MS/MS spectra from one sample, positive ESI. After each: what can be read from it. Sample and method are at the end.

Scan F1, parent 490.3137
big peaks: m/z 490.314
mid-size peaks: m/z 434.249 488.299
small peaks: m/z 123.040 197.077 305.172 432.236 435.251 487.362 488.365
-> No annotation. Eluted at 6.0 min.

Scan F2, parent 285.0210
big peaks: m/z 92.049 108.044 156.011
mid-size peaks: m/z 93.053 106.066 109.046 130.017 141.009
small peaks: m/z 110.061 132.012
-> [M+H]+, C10H9ClN4O2S, Nc1ccc(S(=O)(=O)Nc2ccc(Cl)nn2)cc1, Sulfachloropyridazine [level 2] A positional isomer or stereoisomer could give the same spectrum. Class: Benzene and substituted derivatives. Eluted at 2.7 min.
Annotated peaks: 156.011: C6H6NO2S+ (piece *S(=O)(=O)c1ccc(N)cc1); 130.017: C4H5ClN3+ (piece *Nc1ccc(Cl)nn1); 110.061: C6H8NO+; 108.044: C6H6NO+; 92.049: C6H6N+ (piece *c1ccc(N)cc1)

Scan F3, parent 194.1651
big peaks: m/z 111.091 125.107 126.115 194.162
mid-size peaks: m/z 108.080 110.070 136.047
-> Ion formula C11H20N3+; adduct and structure open. (p = 0.99). Eluted at 1.3 min.
Annotated peaks: 125.107: C7H13N2+ loss of C4H7N; 111.091: C6H11N2+ loss of C5H9N; 108.080: C7H10N+ loss of C4H10N2

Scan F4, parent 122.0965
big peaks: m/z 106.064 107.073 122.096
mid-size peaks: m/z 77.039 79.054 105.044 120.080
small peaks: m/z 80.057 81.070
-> Ion formula C8H12N+; adduct and structure open. Class: Pyridines and derivatives. (p = 1.00). Eluted at 8.0 min.
Annotated peaks: 122.096: C8H12N+ precursor; 106.064: C7H8N+ loss of CH4; 81.070: C6H9+ loss of C2H3N; 79.054: C6H7+ loss of C2H5N; 77.039: C6H5+ loss of C2H7N

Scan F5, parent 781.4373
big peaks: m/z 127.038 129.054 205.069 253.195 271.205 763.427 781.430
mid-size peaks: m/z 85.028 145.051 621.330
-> Ion C41H65O14+, likely [M+H]+ of C41H64O14; structure open. Class: Steroids and steroid derivatives. (p = 0.92). Eluted at 4.2 min.
Annotated peaks: 781.430: C41H65O14+ precursor; 763.427: C41H63O13+ loss of H2O; 621.330: C33H49O11+; 271.205: C19H27O+; 253.195: C19H25+; 205.069: C8H13O6+; 129.054: C6H9O3+; 127.038: C6H7O3+; 85.028: C4H5O2+

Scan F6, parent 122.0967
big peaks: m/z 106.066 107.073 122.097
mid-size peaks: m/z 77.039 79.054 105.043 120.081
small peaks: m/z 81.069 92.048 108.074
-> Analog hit: 3,5-Dimethylpyridine | Cc1cncc(C)c1 | [M+H]+ | delta +14.0157 | +CH2. 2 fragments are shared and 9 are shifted. That gives C8H11N ([M+H]+). Most simply one more CH2 (methylated form or homolog), position undetermined. The formula is firmer than the structure. Eluted at 8.0 min.
Annotated peaks: 122.097: C8H12N+ precursor; 106.066: C7H8N+ loss of CH4; 92.048: C6H6N+ loss of C2H6; 81.069: C6H9+ loss of C2H3N; 79.054: C6H7+ loss of C2H5N; 77.039: C6H5+ loss of C2H7N

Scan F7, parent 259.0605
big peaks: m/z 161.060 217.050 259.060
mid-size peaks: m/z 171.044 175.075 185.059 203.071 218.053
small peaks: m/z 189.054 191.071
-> Ion C14H11O5+, likely [M+H]+ of C14H10O5; structure open. (p = 0.99). Eluted at 3.4 min.
Annotated peaks: 259.060: C14H11O5+ precursor; 217.050: C12H9O4+ loss of C2H2O; 203.071: C12H11O3+ loss of C2O2; 189.054: C11H9O3+ loss of C3H2O2; 185.059: C12H9O2+ loss of C2H2O3; 175.075: C11H11O2+ loss of C3O3; 171.044: C11H7O2+ loss of C3H4O3; 161.060: C10H9O2+ loss of C4H2O3
Possible structures for C14H10O5 [M+H]+ (probability): 8,10-dihydroxy-5-methylbenzo[h]chromene-2,4-dione, Cc1cc2cc(O)cc(O)c2c2c1C(=O)CC(=O)O2: 0.30; other: 0.70

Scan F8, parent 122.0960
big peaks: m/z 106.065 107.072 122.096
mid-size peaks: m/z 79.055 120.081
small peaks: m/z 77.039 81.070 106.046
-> Ion formula C8H12N+; adduct and structure open. Class: Pyridines and derivatives. (p = 1.00). Eluted at 8.7 min.
Annotated peaks: 122.096: C8H12N+ precursor; 106.065: C7H8N+ loss of CH4; 81.070: C6H9+ loss of C2H3N; 79.055: C6H7+ loss of C2H5N; 77.039: C6H5+ loss of C2H7N

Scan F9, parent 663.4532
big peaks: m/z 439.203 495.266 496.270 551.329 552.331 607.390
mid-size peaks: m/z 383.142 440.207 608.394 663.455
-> Neutral formula C42H63O4P ([M+H]+); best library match Tris(2,4-di-tert-butylphenyl)phosphate, SMILES CC(C)(C)c1ccc(OP(=O)(Oc2ccc(C(C)(C)C)cc2C(C)(C)C)Oc2ccc(C(C)(C)C)cc2C(C)(C)C)c(C(C)(C)C)c1. Class: Organic acids and derivatives / Organic phosphoric acids and derivatives. Eluted at 8.6 min.
Annotated peaks: 663.455: C42H64O4P+ precursor; 607.390: C38H56O4P+ loss of C4H8; 551.329: C34H48O4P+; 495.266: C30H40O4P+; 439.203: C26H32O4P+; 383.142: C22H24O4P+

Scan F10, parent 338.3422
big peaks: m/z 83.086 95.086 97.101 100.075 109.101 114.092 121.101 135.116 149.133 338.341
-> Ion formula C22H44NO+; adduct and structure open. Class: Fatty Acyls. (p = 1.00). Eluted at 6.9 min.
Annotated peaks: 338.341: C22H44NO+ precursor; 149.133: C11H17+; 135.116: C10H15+; 121.101: C9H13+; 114.092: C6H12NO+; 109.101: C8H13+; 100.075: C5H10NO+; 97.101: C7H13+; 95.086: C7H11+; 83.086: C6H11+

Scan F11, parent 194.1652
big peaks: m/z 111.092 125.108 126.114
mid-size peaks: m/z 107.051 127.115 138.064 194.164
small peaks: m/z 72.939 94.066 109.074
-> Ion formula C11H20N3+; adduct and structure open. (p = 0.99). Eluted at 1.4 min.
Annotated peaks: 194.164: C11H20N3+ precursor; 125.108: C7H13N2+ loss of C4H7N; 111.092: C6H11N2+ loss of C5H9N; 94.066: C6H8N+

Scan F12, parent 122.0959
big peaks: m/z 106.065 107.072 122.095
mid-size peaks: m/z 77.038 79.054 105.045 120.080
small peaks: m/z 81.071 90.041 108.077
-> Ion formula C8H12N+; adduct and structure open. (p = 0.92). Eluted at 7.9 min.
Annotated peaks: 122.095: C8H12N+ precursor; 106.065: C7H8N+ loss of CH4; 81.071: C6H9+ loss of C2H3N; 79.054: C6H7+ loss of C2H5N; 77.038: C6H5+ loss of C2H7N

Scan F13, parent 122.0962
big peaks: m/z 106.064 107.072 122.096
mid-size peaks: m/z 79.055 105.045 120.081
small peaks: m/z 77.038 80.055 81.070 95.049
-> Ion C8H12N+, likely [M+H]+ of C8H11N; structure open. (p = 0.89). Eluted at 9.2 min.
Annotated peaks: 122.096: C8H12N+ precursor; 106.064: C7H8N+ loss of CH4; 81.070: C6H9+ loss of C2H3N; 79.055: C6H7+ loss of C2H5N; 77.038: C6H5+ loss of C2H7N
Possible structures for C8H11N [M+H]+ (probability): 2,4,6-Trimethylpyridine, Cc1cc(C)nc(C)c1: 0.21; 3,5-Xylidine, Cc1cc(C)cc(N)c1: 0.04; 2,3-Xylidine, Cc1cccc(N)c1C: 0.03; 2,4-Dimethylaniline, Cc1ccc(N)c(C)c1: 0.03; other: 0.69

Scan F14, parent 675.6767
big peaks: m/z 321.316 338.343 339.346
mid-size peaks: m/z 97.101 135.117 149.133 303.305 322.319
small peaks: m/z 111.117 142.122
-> Ion formula C44H87N2O2+; adduct and structure open. Class: Fatty Acyls. (p = 0.99). Eluted at 6.8 min.
Annotated peaks: 338.343: C22H44NO+; 321.316: C22H41O+; 303.305: C22H39+; 149.133: C11H17+; 135.117: C10H15+; 111.117: C8H15+; 97.101: C7H13+

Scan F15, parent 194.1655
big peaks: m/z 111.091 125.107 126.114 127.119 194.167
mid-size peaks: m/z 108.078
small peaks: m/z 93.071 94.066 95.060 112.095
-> Ion formula C11H20N3+; adduct and structure open. (p = 0.99). Eluted at 1.4 min.
Annotated peaks: 194.167: C11H20N3+ precursor; 125.107: C7H13N2+ loss of C4H7N; 111.091: C6H11N2+ loss of C5H9N; 95.060: C5H7N2+ loss of C6H13N; 94.066: C6H8N+

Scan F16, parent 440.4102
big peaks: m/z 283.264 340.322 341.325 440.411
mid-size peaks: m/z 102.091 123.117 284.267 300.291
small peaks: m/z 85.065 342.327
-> Ion C27H54NO3+, likely [M+H]+ of C27H53NO3; structure open. (p = 0.95). Eluted at 5.2 min.
Annotated peaks: 440.411: C27H54NO3+ precursor; 340.322: C21H42NO2+; 300.291: C18H38NO2+; 283.264: C18H35O2+; 123.117: C9H15+; 102.091: C5H12NO+
Possible structures for C27H53NO3 [M+H]+ (probability): CCCCCCCCCCCCCCCC(=O)OCCN1C(C)(C)CC(O)CC1(C)C (in silico): 0.20; other: 0.80

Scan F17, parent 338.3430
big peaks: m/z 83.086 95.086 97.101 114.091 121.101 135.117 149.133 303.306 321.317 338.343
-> Ion formula C22H44NO+; adduct and structure open. Class: Fatty Acyls. (p = 1.00). Eluted at 6.8 min.
Annotated peaks: 338.343: C22H44NO+ precursor; 321.317: C22H41O+ loss of NH3; 303.306: C22H39+ loss of H2O + NH3; 149.133: C11H17+; 135.117: C10H15+; 121.101: C9H13+; 114.091: C6H12NO+; 97.101: C7H13+; 95.086: C7H11+; 83.086: C6H11+

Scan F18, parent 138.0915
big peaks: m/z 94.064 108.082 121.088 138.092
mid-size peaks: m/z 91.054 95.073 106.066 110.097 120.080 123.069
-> Ion C8H12NO+, likely [M+H]+ of C8H11NO; structure open. (p = 0.90). Eluted at 9.1 min.
Annotated peaks: 138.092: C8H12NO+ precursor; 120.080: C8H10N+ loss of H2O; 110.097: C7H12N+ loss of CO; 108.082: C7H10N+ loss of CH2O; 94.064: C6H8N+ loss of C2H4O; 91.054: C7H7+ loss of CH5NO

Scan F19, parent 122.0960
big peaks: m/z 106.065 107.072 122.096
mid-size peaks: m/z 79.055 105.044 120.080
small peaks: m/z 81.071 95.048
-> Ion formula C8H12N+; adduct and structure open. (p = 0.92). Eluted at 8.7 min.
Annotated peaks: 122.096: C8H12N+ precursor; 106.065: C7H8N+ loss of CH4; 81.071: C6H9+ loss of C2H3N; 79.055: C6H7+ loss of C2H5N

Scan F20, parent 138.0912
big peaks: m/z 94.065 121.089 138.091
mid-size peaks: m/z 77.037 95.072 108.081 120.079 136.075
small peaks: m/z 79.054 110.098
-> Ion C8H12NO+, likely [M+H]+ of C8H11NO; structure open. (p = 0.90). Eluted at 9.2 min.
Annotated peaks: 138.091: C8H12NO+ precursor; 120.079: C8H10N+ loss of H2O; 108.081: C7H10N+ loss of CH2O; 94.065: C6H8N+ loss of C2H4O; 79.054: C6H7+ loss of C2H5NO; 77.037: C6H5+ loss of C2H7NO

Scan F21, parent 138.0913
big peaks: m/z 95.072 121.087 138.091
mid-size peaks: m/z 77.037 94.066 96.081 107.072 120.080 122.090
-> Ion C8H12NO+, likely [M+H]+ of C8H11NO; structure open. (p = 0.86). Eluted at 9.2 min.
Annotated peaks: 138.091: C8H12NO+ precursor; 120.080: C8H10N+ loss of H2O; 96.081: C6H10N+ loss of C2H2O; 77.037: C6H5+ loss of C2H7NO

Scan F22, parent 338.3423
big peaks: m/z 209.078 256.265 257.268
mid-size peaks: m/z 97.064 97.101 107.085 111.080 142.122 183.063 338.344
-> Ion C22H44NO+, likely [M+H]+ of C22H43NO; structure open. (p = 1.00). Eluted at 6.7 min.
Annotated peaks: 338.344: C22H44NO+ precursor; 256.265: C16H34NO+ loss of C6H10; 142.122: C8H16NO+; 111.080: C7H11O+; 107.085: C8H11+; 97.101: C7H13+; 97.064: C6H9O+

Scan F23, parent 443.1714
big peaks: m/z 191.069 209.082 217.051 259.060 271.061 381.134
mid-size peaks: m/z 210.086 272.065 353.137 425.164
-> Ion formula C24H27O8+; adduct and structure open. (p = 0.94). Eluted at 4.0 min.
Annotated peaks: 381.134: C22H21O6+ loss of C2H6O2; 353.137: C21H21O5+ loss of C3H6O3; 271.061: C15H11O5+; 259.060: C14H11O5+; 191.069: C11H11O3+

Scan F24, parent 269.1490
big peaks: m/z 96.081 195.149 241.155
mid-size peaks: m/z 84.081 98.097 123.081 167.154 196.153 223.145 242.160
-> Ion formula probably C13H21N2O4+. (p = 0.64). Eluted at 3.5 min.
Annotated peaks: 241.155: C12H21N2O3+ loss of CO; 223.145: C12H19N2O2+ loss of CH2O2; 195.149: C11H19N2O+ loss of C2H2O3; 167.154: C10H19N2+; 98.097: C6H12N+; 96.081: C6H10N+; 84.081: C5H10N+

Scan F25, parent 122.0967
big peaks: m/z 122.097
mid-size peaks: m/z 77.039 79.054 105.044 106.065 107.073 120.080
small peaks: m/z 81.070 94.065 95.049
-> Ion C8H12N+, likely [M+H]+ of C8H11N; structure open. Class: Pyridines and derivatives. (p = 1.00). Eluted at 7.5 min.
Annotated peaks: 122.097: C8H12N+ precursor; 106.065: C7H8N+ loss of CH4; 94.065: C6H8N+ loss of C2H4; 81.070: C6H9+ loss of C2H3N; 79.054: C6H7+ loss of C2H5N; 77.039: C6H5+ loss of C2H7N
Possible structures for C8H11N [M+H]+ (probability): 2,4,6-Trimethylpyridine, Cc1cc(C)nc(C)c1: 0.38; 2,3,6-trimethylpyridine, Cc1ccc(C)c(C)n1: 0.04; other: 0.58

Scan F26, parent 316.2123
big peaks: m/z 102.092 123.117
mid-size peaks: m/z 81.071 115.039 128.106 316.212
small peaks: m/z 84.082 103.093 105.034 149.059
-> Ion C16H30NO5+, likely [M+H]+ of C16H29NO5; structure open. Class: Fatty Acyls. (p = 0.91). Eluted at 2.3 min.
Annotated peaks: 316.212: C16H30NO5+ precursor; 149.059: C9H9O2+; 128.106: C7H14NO+; 123.117: C9H15+; 115.039: C5H7O3+; 105.034: C7H5O+; 102.092: C5H12NO+; 81.071: C6H9+
Possible structures for C16H29NO5 [M+H]+ (probability): COC(=O)CCC(=O)OCCN1C(C)(C)CC(O)CC1(C)C: 0.11; CC1(C)CC(OC(=O)CCCC(=O)O)CC(C)(C)N1CCO (in silico): 0.03; COC(=O)CCC(=O)OC1CC(C)(C)N(CCO)C(C)(C)C1 (in silico): 0.03; other: 0.83

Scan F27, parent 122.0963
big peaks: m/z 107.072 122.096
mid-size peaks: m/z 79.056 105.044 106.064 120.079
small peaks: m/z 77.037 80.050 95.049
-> Ion C8H12N+, likely [M+H]+ of C8H11N; structure open. Class: Pyridines and derivatives. (p = 0.99). Eluted at 8.0 min.
Annotated peaks: 122.096: C8H12N+ precursor; 106.064: C7H8N+ loss of CH4; 80.050: C5H6N+ loss of C3H6; 77.037: C6H5+ loss of C2H7N
Possible structures for C8H11N [M+H]+ (probability): 2,4,6-Trimethylpyridine, Cc1cc(C)nc(C)c1: 0.38; 2,3,6-trimethylpyridine, Cc1ccc(C)c(C)n1: 0.04; other: 0.58

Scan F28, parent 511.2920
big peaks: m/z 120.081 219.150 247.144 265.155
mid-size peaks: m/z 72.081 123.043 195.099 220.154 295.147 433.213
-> Ion C28H39N4O5+, likely [M+H]+ of C28H38N4O5; structure open. Class: Polypeptides. (p = 0.95). Eluted at 3.7 min.
Annotated peaks: 433.213: C26H29N2O4+ loss of C2H10N2O; 265.155: C14H21N2O3+; 247.144: C14H19N2O2+; 219.150: C13H19N2O+; 195.099: C6H15N2O5+; 120.081: C8H10N+; 72.081: C4H10N+
Possible structures for C28H38N4O5 [M+H]+ (probability): CC(C)C(N)C(=O)NC(Cc1ccccc1)C(=O)NC(Cc1ccccc1)C(=O)NC(C(=O)O)C(C)C (in silico): 0.20; Bilaid A, CC(C)C(NC(=O)C(N)Cc1ccccc1)C(=O)NC(C(=O)NC(Cc1ccccc1)C(=O)O)C(C)C: 0.05; other: 0.75

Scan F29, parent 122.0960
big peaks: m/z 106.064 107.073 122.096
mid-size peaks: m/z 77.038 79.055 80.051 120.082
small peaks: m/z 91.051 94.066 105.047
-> Ion formula C8H12N+; adduct and structure open. (p = 0.92). Eluted at 7.3 min.
Annotated peaks: 122.096: C8H12N+ precursor; 106.064: C7H8N+ loss of CH4; 94.066: C6H8N+ loss of C2H4; 79.055: C6H7+ loss of C2H5N; 77.038: C6H5+ loss of C2H7N

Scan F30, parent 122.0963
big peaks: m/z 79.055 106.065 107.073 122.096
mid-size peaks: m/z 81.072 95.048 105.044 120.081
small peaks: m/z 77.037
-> Ion formula C8H12N+; adduct and structure open. (p = 0.92). Eluted at 8.6 min.
Annotated peaks: 122.096: C8H12N+ precursor; 106.065: C7H8N+ loss of CH4; 79.055: C6H7+ loss of C2H5N; 77.037: C6H5+ loss of C2H7N

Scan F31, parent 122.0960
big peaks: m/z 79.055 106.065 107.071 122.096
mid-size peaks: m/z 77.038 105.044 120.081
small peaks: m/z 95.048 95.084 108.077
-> Ion formula C8H12N+; adduct and structure open. (p = 0.92). Eluted at 7.2 min.
Annotated peaks: 122.096: C8H12N+ precursor; 106.065: C7H8N+ loss of CH4; 79.055: C6H7+ loss of C2H5N; 77.038: C6H5+ loss of C2H7N

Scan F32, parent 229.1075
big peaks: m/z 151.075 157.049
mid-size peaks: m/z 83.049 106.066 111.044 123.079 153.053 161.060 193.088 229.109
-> Ion C11H17O5+, likely [M+H]+ of C11H16O5; structure open. (p = 0.93). Eluted at 2.5 min.
Annotated peaks: 161.060: C10H9O2+ loss of CH8O3; 157.049: C7H9O4+ loss of C4H8O; 153.053: C8H9O3+ loss of C3H8O2; 151.075: C9H11O2+ loss of C2H6O3; 111.044: C6H7O2+; 83.049: C5H7O+

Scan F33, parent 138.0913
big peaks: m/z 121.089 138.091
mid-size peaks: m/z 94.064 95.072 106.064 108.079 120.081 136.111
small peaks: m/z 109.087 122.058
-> Ion C8H12NO+, likely [M+H]+ of C8H11NO; structure open. (p = 0.90). Eluted at 9.1 min.
Annotated peaks: 138.091: C8H12NO+ precursor; 122.058: C7H8NO+ loss of CH4; 120.081: C8H10N+ loss of H2O; 108.079: C7H10N+ loss of CH2O; 106.064: C7H8N+ loss of CH4O; 94.064: C6H8N+ loss of C2H4O

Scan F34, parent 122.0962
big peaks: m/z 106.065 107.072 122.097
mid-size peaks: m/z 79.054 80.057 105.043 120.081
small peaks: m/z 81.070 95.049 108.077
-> Ion formula C8H12N+; adduct and structure open. Class: Pyridines and derivatives. (p = 1.00). Eluted at 7.3 min.
Annotated peaks: 122.097: C8H12N+ precursor; 106.065: C7H8N+ loss of CH4; 81.070: C6H9+ loss of C2H3N; 79.054: C6H7+ loss of C2H5N

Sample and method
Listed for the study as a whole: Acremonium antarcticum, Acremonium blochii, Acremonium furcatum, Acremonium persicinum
Instrument: impact HD
Preparation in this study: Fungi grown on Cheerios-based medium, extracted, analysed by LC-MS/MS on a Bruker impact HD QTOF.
Medium: Cheerios-based medium
Method: LC-MS/MS, Bruker impact HD
Project: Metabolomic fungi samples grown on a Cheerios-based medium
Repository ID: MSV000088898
